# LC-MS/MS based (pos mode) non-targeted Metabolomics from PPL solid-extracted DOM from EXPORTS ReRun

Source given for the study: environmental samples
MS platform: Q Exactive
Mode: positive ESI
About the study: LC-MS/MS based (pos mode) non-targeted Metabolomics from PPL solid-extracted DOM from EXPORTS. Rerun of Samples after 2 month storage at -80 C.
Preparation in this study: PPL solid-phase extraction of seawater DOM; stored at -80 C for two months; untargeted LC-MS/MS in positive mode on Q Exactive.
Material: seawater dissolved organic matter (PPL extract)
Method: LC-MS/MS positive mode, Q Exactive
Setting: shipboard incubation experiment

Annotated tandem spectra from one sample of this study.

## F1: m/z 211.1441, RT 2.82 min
(211.144; 100) [precursor]
(181.134; 11) [C10H17N2O+ (loss of CH2O)]
(166.122; 2) [C10H16NO+ (loss of CH3NO)]
(165.091; 2) [C10H13O2+ (loss of CH6N2)]
(163.123; 3) [C10H15N2+ (loss of CH4O2)]
(151.075; 2) [C9H11O2+ (loss of C2H8N2)]
(143.094; 2)
(142.086; 12) [C7H12NO2+ (loss of C4H7N)]
(125.084; 4)
(124.076; 9) [C7H10NO+ (loss of C4H9NO)]
(123.080; 2) [C8H11O+ (loss of C3H8N2O)]
(114.092; 3) [C6H12NO+ (loss of C5H7NO)]
(111.092; 6) [C6H11N2+ (loss of C5H8O2)]
(95.086; 3) [C7H11+ (loss of C4H8N2O2)]
(74.061; 4) [C3H8NO+ (loss of C8H11NO)]
(73.053; 3)
(69.034; 3) [C4H5O+ (loss of C7H14N2O)]
(56.050; 3) [C3H6N+ (loss of C8H13NO2)]
Annotation?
Best ion formula, uncertain: C11H19N2O2+. Estimated probability 0.82.

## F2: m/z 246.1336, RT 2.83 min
(228.123; 12)
(218.213; 3)
(218.188; 5)
(202.087; 3)
(200.129; 12) [C10H18NO3+ (loss of CH2O2)]
(196.097; 10) [C10H14NO3+ (loss of CH6O2)]
(178.086; 56) [C10H12NO2+ (loss of CH8O3)]
(168.102; 4)
(152.107; 10) [C9H14NO+ (loss of C2H6O4)]
(150.091; 40) [C9H12NO+ (loss of C2H8O4)]
(129.055; 3)
(118.086; 5) [C5H12NO2+ (loss of C6H8O3)]
(111.044; 12) [C6H7O2+ (loss of C5H13NO3)]
(101.060; 37) [C5H9O2+ (loss of C6H11NO3)]
(100.076; 4)
(86.061; 100) [C4H8NO+ (loss of C7H12O4)]
(83.050; 4)
(59.050; 5) [C3H7O+ (loss of C8H13NO4)]
Annotation?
Likely formula C11H19NO5 ([M+H]+, ion C11H20NO5+). Class: Carboxylic acids and derivatives. Estimated probability 0.99.
Candidates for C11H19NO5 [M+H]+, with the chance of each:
- 6-[(4-methoxy-4-oxobutyl)amino]-6-oxohexanoic acid, COC(=O)CCCNC(=O)CCCCC(=O)O: 17%
- something else: 83%

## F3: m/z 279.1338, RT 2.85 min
(279.134; 100) [precursor]
(261.124; 76) [C14H17N2O3+ (loss of H2O)]
(251.139; 6) [C13H19N2O3+ (loss of CO)]
(247.144; 7)
(234.112; 6)
(233.127; 11)
(229.133; 5)
(215.107; 4)
(187.112; 5) [C13H15O+ (loss of CH4N2O3)]
(187.075; 6)
(178.086; 5) [C10H12NO2+ (loss of C4H7NO2)]
(173.095; 7)
(161.096; 6) [C11H13O+ (loss of C3H6N2O3)]
(159.080; 6) [C11H11O+ (loss of C3H8N2O3)]
(145.101; 7) [C11H13+ (loss of C3H6N2O4)]
(124.076; 9) [C7H10NO+ (loss of C7H9NO3)]
(119.086; 6) [C9H11+ (loss of C5H8N2O4)]
(105.070; 5) [C8H9+ (loss of C6H10N2O4)]
What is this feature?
Best ion formula, uncertain: C14H19N2O4+. Estimated probability 0.78.

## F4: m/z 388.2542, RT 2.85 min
(371.227; 2)
(325.090; 2)
(307.117; 2)
(289.107; 2)
(177.112; 11) [C8H17O4+]
(133.086; 46) [C6H13O3+]
(107.071; 2)
(89.060; 100) [C4H9O2+]
(87.045; 4)
(74.097; 42)
(57.071; 3)
Identity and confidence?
Composition C16H38NO9+; not identified further. Class: Organooxygen compounds. Estimated probability 0.91.

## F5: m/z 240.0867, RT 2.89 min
(240.086; 45) [precursor]
(222.114; 2)
(222.076; 13) [C11H12NO4+ (loss of H2O)]
(220.028; 3)
(208.060; 100) [C10H10NO4+ (loss of CH4O)]
(194.080; 3)
(190.049; 3)
(180.066; 9) [C9H10NO3+ (loss of C2H4O2)]
(162.055; 11) [C9H8NO2+ (loss of C2H6O3)]
(134.060; 19) [C8H8NO+ (loss of C3H6O4)]
(103.076; 4) [C5H11O2+ (loss of C6H3NO3)]
(59.050; 4) [C3H7O+ (loss of C8H7NO4)]
Which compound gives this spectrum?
Likely formula C11H13NO5 ([M+H]+, ion C11H14NO5+). Estimated probability 0.97.

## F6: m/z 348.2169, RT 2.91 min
(348.217; 100) [precursor]
(330.136; 1)
(330.096; 1)
(316.191; 5) [C19H26NO3+ (loss of CH4O)]
(298.181; 1) [C19H24NO2+ (loss of CH6O2)]
(288.195; 2)
(270.186; 1) [C18H24NO+ (loss of C2H6O3)]
(218.861; 2)
(218.835; 1)
(211.145; 3)
(194.118; 2) [C11H16NO2+ (loss of C9H14O2)]
(128.071; 1) [C6H10NO2+]
(124.112; 10) [C8H14N+]
(107.086; 1) [C8H11+]
(105.070; 1) [C8H9+]
(84.081; 10) [C5H10N+]
(74.097; 12) [C4H12N+]
(57.070; 1) [C4H9+]
Identity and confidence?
Likely formula C20H29NO4 ([M+H]+, ion C20H30NO4+). Estimated probability 0.70.

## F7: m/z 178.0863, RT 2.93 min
(178.086; 44) [precursor]
(160.076; 100) [C10H10NO+ (loss of H2O)]
(132.044; 7) [C8H6NO+ (loss of C2H6O)]
(119.049; 11) [C8H7O+ (loss of C2H5NO)]
(91.055; 2)
What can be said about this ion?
Composition C10H12NO2+; not identified further. Estimated probability 1.00.
Candidates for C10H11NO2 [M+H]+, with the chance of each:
- 2-oxo-N-(p-tolyl)propanamide, CC(=O)C(=O)Nc1ccc(C)cc1: 6%
- 5-Hydroxytryptophol, OCCc1c[nH]c2ccc(O)cc12: 5%
- something else: 89%

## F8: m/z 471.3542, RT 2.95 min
(471.354; 100) [precursor]
(453.343; 16) [C24H45N4O4+ (loss of H2O)]
(358.270; 13) [C18H36N3O4+ (loss of C6H11NO)]
(341.244; 6) [C18H33N2O4+ (loss of C6H14N2O)]
(340.260; 5) [C18H34N3O3+ (loss of C6H13NO2)]
(322.249; 6)
(245.186; 12) [C12H25N2O3+]
(228.160; 22) [C12H22NO3+]
(227.175; 16) [C12H23N2O2+]
(226.192; 4) [C12H24N3O+]
(210.149; 26) [C12H20NO2+]
(209.165; 23) [C12H21N2O+]
(182.154; 7) [C11H20NO+]
(132.102; 4) [C6H14NO2+]
(114.092; 31) [C6H12NO+]
(100.113; 49) [C6H14N+]
(96.081; 7) [C6H10N+]
(74.097; 5) [C4H12N+]
Which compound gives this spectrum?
Likely formula C24H46N4O5 ([M+H]+, ion C24H47N4O5+). Class: Fatty Acyls. Estimated probability 0.97.

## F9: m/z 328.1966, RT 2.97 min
(310.130; 4)
(282.134; 3)
(247.095; 3)
(246.115; 3)
(222.112; 5)
(219.100; 3)
(177.111; 5)
(161.080; 6) [C7H13O4+ (loss of C6H17NO4)]
(147.080; 3)
(133.086; 14) [C6H13O3+ (loss of C7H17NO5)]
(117.055; 100) [C5H9O3+]
(103.076; 4) [C5H11O2+]
(103.039; 3)
(89.060; 36) [C4H9O2+]
(87.045; 4)
(74.097; 36)
(59.050; 34) [C3H7O+]
(57.071; 3)
What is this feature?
Composition C13H30NO8+; not identified further. Class: Carboxylic acids and derivatives. Estimated probability 1.00.

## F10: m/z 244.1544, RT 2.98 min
(226.144; 60) [C12H20NO3+ (loss of H2O)]
(208.133; 3)
(198.149; 100) [C11H20NO2+ (loss of CH2O2)]
(164.143; 5) [C11H18N+ (loss of CH4O4)]
(128.071; 3)
(116.107; 22) [C6H14NO+ (loss of C6H8O3)]
(114.092; 38) [C6H12NO+ (loss of C6H10O3)]
(111.044; 5) [C6H7O2+ (loss of C6H15NO2)]
(100.076; 3)
(99.081; 13) [C6H11O+ (loss of C6H11NO3)]
(98.097; 35) [C6H12N+ (loss of C6H10O4)]
(85.065; 4) [C5H9O+ (loss of C7H13NO3)]
(83.050; 2)
(81.070; 22) [C6H9+ (loss of C6H13NO4)]
(67.055; 4) [C5H7+ (loss of C7H15NO4)]
(55.055; 3)
What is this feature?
Composition C12H22NO4+; not identified further. Estimated probability 1.00.

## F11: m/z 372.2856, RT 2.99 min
(372.285; 86) [precursor]
(354.273; 5)
(256.154; 10) [C13H22NO4+ (loss of C6H16N2)]
(228.159; 7)
(227.175; 10) [C12H23N2O2+ (loss of C7H15NO2)]
(224.129; 18)
(209.165; 19) [C12H21N2O+ (loss of C7H17NO3)]
(206.117; 12)
(178.123; 5) [C11H16NO+ (loss of C8H22N2O3)]
(129.091; 12) [C7H13O2+]
(114.092; 32) [C6H12NO+]
(100.112; 100) [C6H14N+]
(97.065; 5) [C6H9O+]
(96.081; 19) [C6H10N+]
(83.086; 6) [C6H11+]
(74.097; 77) [C4H12N+]
(69.070; 8) [C5H9+]
(57.070; 9) [C4H9+]
Best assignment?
Likely formula C19H37N3O4 ([M+H]+, ion C19H38N3O4+). Estimated probability 0.95.

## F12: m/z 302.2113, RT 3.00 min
(302.211; 100) [precursor]
(256.097; 1)
(239.091; 1)
(175.075; 1)
(143.086; 1) [C11H11+ (loss of C8H17NO2)]
(138.128; 1) [C9H16N+ (loss of C10H12O2)]
(135.080; 1) [C9H11O+ (loss of C10H17NO)]
(103.112; 1)
(83.050; 1)
(82.066; 1)
(74.097; 20) [C4H12N+]
(57.070; 2) [C4H9+]
What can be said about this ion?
Composition C19H28NO2+; not identified further. Estimated probability 0.97.

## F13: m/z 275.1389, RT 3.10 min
(275.139; 100) [precursor]
(258.112; 30) [C15H16NO3+ (loss of NH3)]
(257.129; 20) [C15H17N2O2+ (loss of H2O)]
(230.117; 5) [C14H16NO2+ (loss of CH3NO)]
(229.121; 9)
(229.085; 6)
(215.106; 15) [C14H15O2+ (loss of CH4N2O)]
(214.123; 24) [C14H16NO+ (loss of CH3NO2)]
(201.090; 7)
(187.112; 6) [C13H15O+ (loss of C2H4N2O2)]
(187.076; 6) [C12H11O2+ (loss of C3H8N2O)]
(185.097; 5) [C13H13O+ (loss of C2H6N2O2)]
(173.096; 8) [C12H13O+ (loss of C3H6N2O2)]
(159.117; 6) [C12H15+ (loss of C3H4N2O3)]
(159.081; 5) [C11H11O+ (loss of C4H8N2O2)]
(157.101; 6) [C12H13+ (loss of C3H6N2O3)]
(110.060; 5) [C6H8NO+ (loss of C9H11NO2)]
(105.070; 5) [C8H9+ (loss of C7H10N2O3)]
What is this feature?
Composition C15H19N2O3+; not identified further. Estimated probability 0.97.

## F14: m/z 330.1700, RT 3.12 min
(330.169; 100) [precursor]
(312.160; 25) [C19H22NO3+ (loss of H2O)]
(295.117; 2)
(294.147; 2)
(284.165; 3) [C18H22NO2+ (loss of CH2O2)]
(277.107; 3)
(270.149; 16) [C17H20NO2+ (loss of C2H4O2)]
(249.112; 3) [C14H17O4+ (loss of C5H7N)]
(242.117; 2) [C15H16NO2+ (loss of C4H8O2)]
(231.102; 2) [C14H15O3+ (loss of C5H9NO)]
(221.118; 2) [C13H17O3+ (loss of C6H7NO)]
(175.113; 2) [C12H15O+ (loss of C7H9NO3)]
(164.071; 2) [C9H10NO2+ (loss of C10H14O2)]
(150.056; 2) [C8H8NO2+ (loss of C11H16O2)]
(133.101; 3) [C10H13+ (loss of C9H11NO4)]
(110.060; 2) [C6H8NO+]
(95.086; 2) [C7H11+]
(74.097; 20) [C4H12N+]
What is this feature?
Composition C19H24NO4+; not identified further. Estimated probability 1.00.

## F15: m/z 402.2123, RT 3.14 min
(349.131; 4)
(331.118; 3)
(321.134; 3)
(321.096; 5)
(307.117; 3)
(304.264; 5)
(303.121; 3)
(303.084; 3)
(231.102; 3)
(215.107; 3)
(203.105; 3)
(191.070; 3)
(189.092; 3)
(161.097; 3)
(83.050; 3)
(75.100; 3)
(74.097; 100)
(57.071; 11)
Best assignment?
No annotation.

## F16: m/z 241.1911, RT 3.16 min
(241.191; 6) [precursor]
(224.128; 5)
(223.181; 3)
(213.160; 2)
(206.118; 8)
(178.123; 5) [C11H16NO+ (loss of C2H9NO)]
(114.128; 16) [C7H16N+ (loss of C6H9NO2)]
(114.092; 100) [C6H12NO+ (loss of C7H13NO)]
(111.044; 3)
(97.102; 2)
(97.065; 5) [C6H9O+ (loss of C7H16N2O)]
(96.081; 26) [C6H10N+ (loss of C7H15NO2)]
(72.081; 7) [C4H10N+ (loss of C9H15NO2)]
(71.086; 7) [C5H11+ (loss of C8H14N2O2)]
(69.071; 9) [C5H9+ (loss of C8H16N2O2)]
(55.055; 3)
Annotation?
Best ion formula, uncertain: C13H25N2O2+. Estimated probability 0.66.

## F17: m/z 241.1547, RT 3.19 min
(224.128; 6) [C12H18NO3+ (loss of NH3)]
(223.180; 4)
(218.971; 5)
(213.159; 4)
(213.091; 4)
(206.118; 9) [C12H16NO2+ (loss of H2O + NH3)]
(195.117; 3)
(178.123; 5) [C11H16NO+ (loss of CH5NO2)]
(177.091; 4) [C11H13O2+ (loss of CH8N2O)]
(128.070; 4)
(114.128; 11) [C7H16N+ (loss of C5H5NO3)]
(114.092; 100) [C6H12NO+ (loss of C6H9NO2)]
(111.044; 5) [C6H7O2+ (loss of C6H14N2O)]
(97.065; 5) [C6H9O+ (loss of C6H12N2O2)]
(96.081; 26) [C6H10N+ (loss of C6H11NO3)]
(72.081; 7) [C4H10N+ (loss of C8H11NO3)]
(71.086; 6) [C5H11+ (loss of C7H10N2O3)]
(69.070; 9) [C5H9+ (loss of C7H12N2O3)]
Identity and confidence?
Composition C12H21N2O3+; not identified further. Estimated probability 1.00.

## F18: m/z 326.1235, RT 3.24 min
(326.119; 37)
(308.151; 14)
(308.114; 39) [C15H18NO6+ (loss of H2O)]
(290.104; 15)
(281.102; 44) [C14H17O6+ (loss of CH3NO)]
(280.153; 15)
(280.118; 40) [C14H18NO5+ (loss of CH2O2)]
(266.103; 23) [C13H16NO5+ (loss of C2H4O2)]
(262.108; 40) [C14H16NO4+ (loss of CH2O2 + H2O)]
(248.091; 29)
(234.113; 21) [C13H16NO3+ (loss of C2H4O4)]
(220.099; 20)
(219.226; 29)
(216.103; 17) [C13H14NO2+ (loss of C2H6O5)]
(175.112; 15) [C12H15O+ (loss of C3H5NO6)]
(133.086; 20) [C6H13O3+ (loss of C9H7NO4)]
(89.060; 32) [C4H9O2+]
(74.097; 100) [C4H12N+]
Which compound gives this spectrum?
Likely formula C15H19NO7 ([M+H]+, ion C15H20NO7+). Estimated probability 0.82.

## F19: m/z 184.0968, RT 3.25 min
(184.097; 39) [precursor]
(166.122; 4)
(166.086; 23) [C9H12NO2+ (loss of H2O)]
(138.091; 25) [C8H12NO+ (loss of CH2O2)]
(124.076; 100) [C7H10NO+ (loss of C2H4O2)]
(122.097; 3)
(121.065; 2)
(110.096; 2)
(110.061; 5) [C6H8NO+ (loss of C3H6O2)]
(96.081; 2)
What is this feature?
Composition C9H14NO3+; not identified further. Estimated probability 1.00.

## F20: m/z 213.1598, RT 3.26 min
(213.160; 2) [precursor]
(196.133; 80) [C11H18NO2+ (loss of NH3)]
(185.097; 3)
(178.123; 2)
(168.138; 100) [C10H18NO+ (loss of CH3NO)]
(157.101; 2)
(140.071; 8) [C7H10NO2+ (loss of C4H11N)]
(128.071; 20) [C6H10NO2+ (loss of C5H11N)]
(112.076; 9) [C6H10NO+ (loss of C5H11NO)]
(111.044; 18) [C6H7O2+ (loss of C5H14N2)]
(100.076; 17) [C5H10NO+ (loss of C6H11NO)]
(86.097; 15) [C5H12N+ (loss of C6H9NO2)]
(83.050; 3)
(82.066; 3)
(70.066; 16) [C4H8N+ (loss of C7H13NO2)]
(69.071; 12) [C5H9+ (loss of C6H12N2O2)]
Identity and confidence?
Composition C11H21N2O2+; not identified further. Estimated probability 1.00.

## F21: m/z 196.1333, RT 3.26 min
(196.133; 25) [precursor]
(178.122; 6) [C11H16NO+ (loss of H2O)]
(178.086; 4)
(168.138; 100) [C10H18NO+ (loss of CO)]
(150.128; 4) [C10H16N+ (loss of CH2O2)]
(150.091; 4)
(140.070; 3)
(136.075; 6) [C8H10NO+ (loss of C3H8O)]
(128.071; 5) [C6H10NO2+ (loss of C5H8)]
(112.076; 12) [C6H10NO+ (loss of C5H8O)]
(111.044; 14) [C6H7O2+ (loss of C5H11N)]
(100.076; 10) [C5H10NO+ (loss of C6H8O)]
(86.097; 24) [C5H12N+ (loss of C6H6O2)]
(84.081; 4)
(83.049; 6) [C5H7O+ (loss of C6H11NO)]
(70.066; 12) [C4H8N+ (loss of C7H10O2)]
(69.071; 32) [C5H9+ (loss of C6H9NO2)]
(55.055; 5) [C4H7+ (loss of C7H11NO2)]
Annotation?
Composition C11H18NO2+; not identified further. Estimated probability 1.00.

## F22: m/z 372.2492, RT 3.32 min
(355.222; 5)
(354.239; 5) [C18H32N3O4+ (loss of H2O)]
(337.212; 17)
(245.186; 8) [C12H25N2O3+ (loss of C6H9NO2)]
(228.159; 19) [C12H22NO3+ (loss of C6H12N2O2)]
(227.175; 10) [C12H23N2O2+ (loss of C6H11NO3)]
(210.149; 100) [C12H20NO2+ (loss of C6H14N2O3)]
(209.165; 5) [C12H21N2O+ (loss of C6H13NO4)]
(182.154; 39) [C11H20NO+ (loss of C7H14N2O4)]
(140.071; 8) [C7H10NO2+]
(128.071; 18) [C6H10NO2+]
(117.055; 8) [C5H9O3+]
(111.044; 12) [C6H7O2+]
(100.112; 22) [C6H14N+]
(100.076; 7) [C5H10NO+]
(83.086; 4) [C6H11+]
(74.097; 11) [C4H12N+]
(59.050; 5) [C3H7O+]
Which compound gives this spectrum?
Composition C18H34N3O5+; not identified further. Class: Fatty Acyls. Estimated probability 0.99.

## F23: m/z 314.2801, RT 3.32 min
(314.280; 87) [precursor]
(296.270; 5) [C17H34N3O+ (loss of H2O)]
(227.175; 12) [C12H23N2O2+ (loss of C5H13N)]
(209.165; 21)
(198.149; 65) [C11H20NO2+ (loss of C6H16N2)]
(170.154; 48) [C10H20NO+ (loss of C7H16N2O)]
(117.139; 5) [C6H17N2+ (loss of C11H19NO2)]
(110.061; 2)
(100.112; 100) [C6H14N+]
(88.113; 8) [C5H14N+]
(85.065; 4)
(83.086; 6) [C6H11+]
(74.097; 6) [C4H12N+]
(71.086; 3)
(55.055; 4) [C4H7+]
Annotation?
Likely formula C17H35N3O2 ([M+H]+, ion C17H36N3O2+). Estimated probability 0.98.
Candidates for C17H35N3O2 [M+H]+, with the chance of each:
- CCCCCNC(=O)CCCCC(=O)NCCCCCCN (in silico): 20%
- something else: 80%

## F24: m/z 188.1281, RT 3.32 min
(170.118; 10) [C9H16NO2+ (loss of H2O)]
(167.055; 4)
(160.075; 3)
(156.102; 6) [C8H14NO2+ (loss of CH4O)]
(142.123; 2)
(135.080; 3)
(128.107; 13) [C7H14NO+ (loss of C2H4O2)]
(125.096; 5) [C8H13O+ (loss of CH5NO2)]
(118.087; 44) [C5H12NO2+ (loss of C4H6O)]
(114.092; 100) [C6H12NO+ (loss of C3H6O2)]
(107.086; 5) [C8H11+ (loss of CH7NO3)]
(97.102; 4) [C7H13+ (loss of C2H5NO3)]
(83.086; 3)
(71.050; 10) [C4H7O+ (loss of C5H11NO2)]
(69.070; 2)
(58.066; 48) [C3H8N+ (loss of C6H10O3)]
(55.055; 2)
Identity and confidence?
Composition C9H18NO3+; not identified further. Estimated probability 1.00.

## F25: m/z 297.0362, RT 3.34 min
(297.036; 3) [precursor]
(280.009; 3)
(251.030; 5)
(210.004; 100) [C9H8NOS2+ (loss of C3H5NO2)]
(207.988; 11) [C9H6NOS2+ (loss of C3H7NO2)]
(190.032; 3)
(164.016; 5) [C8H6NOS+ (loss of C4H7NO2S)]
(88.040; 13) [C3H6NO2+]
What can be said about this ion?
Likely formula C12H12N2O3S2 ([M+H]+, ion C12H13N2O3S2+). Class: Carboxylic acids and derivatives. Estimated probability 0.98.

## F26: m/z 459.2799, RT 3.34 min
(177.112; 4) [C8H17O4+ from *CCOCCOCCOCCO]
(133.086; 32) [C6H13O3+ from *CCOCCOCCO]
(107.070; 3)
(89.060; 100) [C4H9O2+ from *CCOCCO]
(87.045; 6) [C4H7O2+]
(74.097; 10)
Annotation?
C20H42O11, seen as [M+H]+; assigned to decaethylene glycol, OCCOCCOCCOCCOCCOCCOCCOCCOCCOCCO. Class: Organooxygen compounds. Estimated probability 0.90.
Candidates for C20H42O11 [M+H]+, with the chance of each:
- decaethylene glycol, OCCOCCOCCOCCOCCOCCOCCOCCOCCOCCO: 90%
- something else: 10%

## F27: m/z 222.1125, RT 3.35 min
(222.112; 88) [precursor]
(205.087; 9) [C12H13O3+ (loss of NH3)]
(204.139; 9)
(204.102; 10) [C12H14NO2+ (loss of H2O)]
(204.065; 20)
(194.118; 100) [C11H16NO2+ (loss of CO)]
(177.091; 12) [C11H13O2+ (loss of CH3NO)]
(176.106; 19)
(176.070; 15)
(164.107; 20) [C10H14NO+ (loss of C2H2O2)]
(162.091; 6) [C10H12NO+ (loss of C2H4O2)]
(148.075; 7) [C9H10NO+ (loss of C3H6O2)]
(134.060; 9) [C8H8NO+ (loss of C4H8O2)]
(133.101; 6) [C10H13+ (loss of C2H3NO3)]
(131.086; 6) [C10H11+ (loss of C2H5NO3)]
(126.091; 6) [C7H12NO+ (loss of C5H4O2)]
(96.081; 12) [C6H10N+ (loss of C6H6O3)]
(79.055; 6) [C6H7+ (loss of C6H9NO3)]
Annotation?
Composition C12H16NO3+; not identified further. Estimated probability 0.99.

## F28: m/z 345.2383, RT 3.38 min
(327.229; 13) [C17H31N2O4+ (loss of H2O)]
(327.127; 6)
(299.130; 8)
(253.121; 6)
(239.107; 7)
(228.159; 7) [C12H22NO3+ (loss of C5H11NO2)]
(227.107; 6)
(214.144; 35) [C11H20NO3+ (loss of C6H13NO2)]
(211.112; 7)
(196.133; 17) [C11H18NO2+ (loss of C6H15NO3)]
(168.138; 7) [C10H18NO+ (loss of C7H15NO4)]
(136.076; 11) [C8H10NO+]
(128.071; 6) [C6H10NO2+]
(114.092; 100) [C6H12NO+]
(111.044; 6) [C6H7O2+]
(86.097; 29) [C5H12N+]
(74.097; 17) [C4H12N+]
(69.071; 10) [C5H9+]
What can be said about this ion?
Likely formula C17H32N2O5 ([M+H]+, ion C17H33N2O5+). Estimated probability 0.94.

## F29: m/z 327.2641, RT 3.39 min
(327.264; 100) [precursor]
(263.092; 2)
(259.202; 12) [C13H27N2O3+ (loss of C5H8)]
(227.176; 3) [C12H23N2O2+ (loss of C6H12O)]
(218.237; 4)
(210.149; 5) [C12H20NO2+ (loss of C6H15NO)]
(209.165; 7) [C12H21N2O+ (loss of C6H14O2)]
(189.091; 2)
(185.201; 3) [C11H25N2+ (loss of C7H10O3)]
(175.075; 2) [C11H11O2+ (loss of C7H24N2O)]
(168.175; 14) [C11H22N+ (loss of C7H13NO3)]
(117.139; 4) [C6H17N2+]
(111.044; 6) [C6H7O2+]
(100.112; 52) [C6H14N+]
(83.086; 5) [C6H11+]
(74.097; 4) [C4H12N+]
(69.070; 3) [C5H9+]
(55.055; 2) [C4H7+]
What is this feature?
Likely formula C18H34N2O3 ([M+H]+, ion C18H35N2O3+). Estimated probability 0.95.
